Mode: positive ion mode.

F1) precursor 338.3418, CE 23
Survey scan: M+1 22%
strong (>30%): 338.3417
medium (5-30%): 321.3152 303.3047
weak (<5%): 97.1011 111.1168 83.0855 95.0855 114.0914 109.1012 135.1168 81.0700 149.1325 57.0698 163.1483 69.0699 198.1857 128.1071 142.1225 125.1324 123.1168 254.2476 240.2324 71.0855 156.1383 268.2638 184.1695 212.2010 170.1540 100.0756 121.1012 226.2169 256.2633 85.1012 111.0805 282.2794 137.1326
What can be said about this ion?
Composition C22H44NO+; not identified further. Estimated probability 1.00. Retention time: 5.9 min.
Fragment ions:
338.3417 C22H44NO+ precursor
321.3152 C22H41O+ (NH3 lost)
303.3047 C22H39+ (H2O + NH3 lost)
282.2794 C18H36NO+ (C4H8 lost)
268.2638 C17H34NO+ (C5H10 lost)
256.2633 C16H34NO+ (C6H10 lost)
254.2476 C16H32NO+ (C6H12 lost)
240.2324 C15H30NO+ (C7H14 lost)
226.2169 C14H28NO+ (C8H16 lost)
212.2010 C13H26NO+ (C9H18 lost)
198.1857 C12H24NO+ (C10H20 lost)
184.1695 C11H22NO+ (C11H22 lost)
170.1540 C10H20NO+ (C12H24 lost)
163.1483 C12H19+ (C10H25NO lost)
156.1383 C9H18NO+ (C13H26 lost)
149.1325 C11H17+ (C11H27NO lost)
142.1225 C8H16NO+ (C14H28 lost)
137.1326 C10H17+
135.1168 C10H15+
128.1071 C7H14NO+
125.1324 C9H17+
123.1168 C9H15+
121.1012 C9H13+
114.0914 C6H12NO+
111.1168 C8H15+
111.0805 C7H11O+
109.1012 C8H13+
100.0756 C5H10NO+
97.1011 C7H13+
95.0855 C7H11+
85.1012 C6H13+
83.0855 C6H11+
81.0700 C6H9+
71.0855 C5H11+
69.0699 C5H9+
57.0698 C4H9+

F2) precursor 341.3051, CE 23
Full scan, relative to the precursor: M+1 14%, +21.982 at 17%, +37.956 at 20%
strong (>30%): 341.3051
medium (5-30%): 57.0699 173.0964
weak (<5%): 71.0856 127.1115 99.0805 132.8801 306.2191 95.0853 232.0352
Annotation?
Composition C21H41O3+; not identified further. Estimated probability 0.94. Retention time: 5.4 min.
Fragment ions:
341.3051 C21H41O3+ precursor
127.1115 C8H15O+
99.0805 C6H11O+
95.0853 C7H11+
71.0856 C5H11+
57.0699 C4H9+

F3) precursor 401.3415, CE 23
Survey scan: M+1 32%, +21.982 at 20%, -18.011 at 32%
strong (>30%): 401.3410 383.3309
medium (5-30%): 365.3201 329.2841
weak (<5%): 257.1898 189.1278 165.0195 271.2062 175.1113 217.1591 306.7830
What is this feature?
Composition C27H45O2+; not identified further. Estimated probability 1.00. Retention time: 6.0 min.
Fragment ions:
401.3410 C27H45O2+ precursor
383.3309 C27H43O+ (H2O lost)
365.3201 C27H41+ (2 H2O lost)
329.2841 C23H37O+ (C4H8O lost)
271.2062 C19H27O+ (C8H18O lost)
257.1898 C18H25O+ (C9H20O lost)
217.1591 C15H21O+ (C12H24O lost)
189.1278 C13H17O+
175.1113 C12H15O+

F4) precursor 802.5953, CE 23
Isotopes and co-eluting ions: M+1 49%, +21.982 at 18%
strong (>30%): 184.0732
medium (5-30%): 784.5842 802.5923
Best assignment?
Lipid PC 36:2;O (C44H84NO9P, [M+H]+); chains and positions are not fixed. Estimated probability 0.91. Retention time: 6.0 min.
Fragment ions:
802.5923 C44H85NO9P+ precursor
784.5842 C44H83NO8P+ (H2O lost)
184.0732 C5H15NO4P+

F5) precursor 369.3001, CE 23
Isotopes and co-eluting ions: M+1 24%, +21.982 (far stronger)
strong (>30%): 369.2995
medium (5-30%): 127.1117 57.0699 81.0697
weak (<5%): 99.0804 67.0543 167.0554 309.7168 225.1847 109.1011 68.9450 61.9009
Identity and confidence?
Composition C22H41O4+; not identified further. Estimated probability 1.00. Retention time: 5.9 min.
Fragment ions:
369.2995 C22H41O4+ precursor
225.1847 C14H25O2+ (C8H16O2 lost)
127.1117 C8H15O+
109.1011 C8H13+
99.0804 C6H11O+
81.0697 C6H9+
67.0543 C5H7+
57.0699 C4H9+

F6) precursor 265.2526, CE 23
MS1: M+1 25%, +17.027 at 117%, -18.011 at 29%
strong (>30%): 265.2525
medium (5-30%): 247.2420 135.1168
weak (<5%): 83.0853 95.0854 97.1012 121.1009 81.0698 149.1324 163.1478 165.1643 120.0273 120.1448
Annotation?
Composition C18H33O+; not identified further. Estimated probability 1.00. Retention time: 5.4 min.
Fragment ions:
265.2525 C18H33O+ precursor
247.2420 C18H31+ (H2O lost)
165.1643 C12H21+ (C6H12O lost)
163.1478 C12H19+ (C6H14O lost)
149.1324 C11H17+ (C7H16O lost)
135.1168 C10H15+ (C8H18O lost)
121.1009 C9H13+ (C9H20O lost)
97.1012 C7H13+ (C11H20O lost)
95.0854 C7H11+ (C11H22O lost)
83.0853 C6H11+ (C12H22O lost)
81.0698 C6H9+ (C12H24O lost)

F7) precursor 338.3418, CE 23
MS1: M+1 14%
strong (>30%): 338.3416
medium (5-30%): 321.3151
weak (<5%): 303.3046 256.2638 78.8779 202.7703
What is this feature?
Ion C22H44NO+, likely [M+H]+ of C22H43NO; structure open. Estimated probability 0.76. Retention time: 5.7 min.
Fragment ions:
338.3416 C22H44NO+ precursor
321.3151 C22H41O+ (NH3 lost)
303.3046 C22H39+ (H2O + NH3 lost)
256.2638 C16H34NO+ (C6H10 lost)

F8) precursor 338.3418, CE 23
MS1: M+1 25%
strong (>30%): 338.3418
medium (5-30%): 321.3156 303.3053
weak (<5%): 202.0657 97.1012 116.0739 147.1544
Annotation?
Composition C22H44NO+; not identified further. Estimated probability 0.98. Retention time: 5.5 min.
Fragment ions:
338.3418 C22H44NO+ precursor
321.3156 C22H41O+ (NH3 lost)
303.3053 C22H39+ (H2O + NH3 lost)
97.1012 C7H13+

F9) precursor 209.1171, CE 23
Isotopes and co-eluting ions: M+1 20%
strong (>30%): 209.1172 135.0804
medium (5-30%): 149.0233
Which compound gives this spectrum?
Composition C12H17O3+; not identified further. Estimated probability 0.99. Retention time: 6.0 min.
Fragment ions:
209.1172 C12H17O3+ precursor
135.0804 C9H11O+ (C3H6O2 lost)

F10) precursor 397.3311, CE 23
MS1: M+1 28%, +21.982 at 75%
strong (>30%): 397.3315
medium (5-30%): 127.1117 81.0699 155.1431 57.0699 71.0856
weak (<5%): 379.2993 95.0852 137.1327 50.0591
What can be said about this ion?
Composition C24H45O4+; not identified further. Estimated probability 0.99. Retention time: 5.8 min.
Fragment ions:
397.3315 C24H45O4+ precursor
155.1431 C10H19O+
137.1327 C10H17+
127.1117 C8H15O+
95.0852 C7H11+
81.0699 C6H9+
71.0856 C5H11+
57.0699 C4H9+

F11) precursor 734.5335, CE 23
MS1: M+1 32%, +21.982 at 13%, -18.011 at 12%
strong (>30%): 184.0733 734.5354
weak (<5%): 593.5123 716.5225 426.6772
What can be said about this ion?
Composition C39H77NO9P+; not identified further. Estimated probability 0.98. Retention time: 5.9 min.
Fragment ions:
734.5354 C39H77NO9P+ precursor
716.5225 C39H75NO8P+ (H2O lost)
593.5123 C37H69O5+ (C2H8NO4P lost)
184.0733 C5H15NO4P+

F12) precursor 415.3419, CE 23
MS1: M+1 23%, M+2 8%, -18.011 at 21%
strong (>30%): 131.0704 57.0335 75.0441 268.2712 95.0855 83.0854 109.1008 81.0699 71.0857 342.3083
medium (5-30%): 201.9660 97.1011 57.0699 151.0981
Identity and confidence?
Ion C24H47O5+, likely [M+H]+ of C24H46O5; structure open. Estimated probability 0.76. Retention time: 5.5 min.
Fragment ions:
131.0704 C6H11O3+
109.1008 C8H13+
97.1011 C7H13+
95.0855 C7H11+
83.0854 C6H11+
81.0699 C6H9+
75.0441 C3H7O2+
71.0857 C5H11+
57.0699 C4H9+
57.0335 C3H5O+

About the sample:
Organism or sample type: Homo sapiens
MS platform: Thermo Orbitrap Exploris 240
Study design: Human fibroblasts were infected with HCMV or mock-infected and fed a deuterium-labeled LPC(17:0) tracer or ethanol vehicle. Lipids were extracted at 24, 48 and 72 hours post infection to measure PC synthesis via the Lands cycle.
Time: 48 hours post infection
Material: cultured fibroblast cells
Treatment: mock infection
Strain: HFF-hTERT fibroblasts
This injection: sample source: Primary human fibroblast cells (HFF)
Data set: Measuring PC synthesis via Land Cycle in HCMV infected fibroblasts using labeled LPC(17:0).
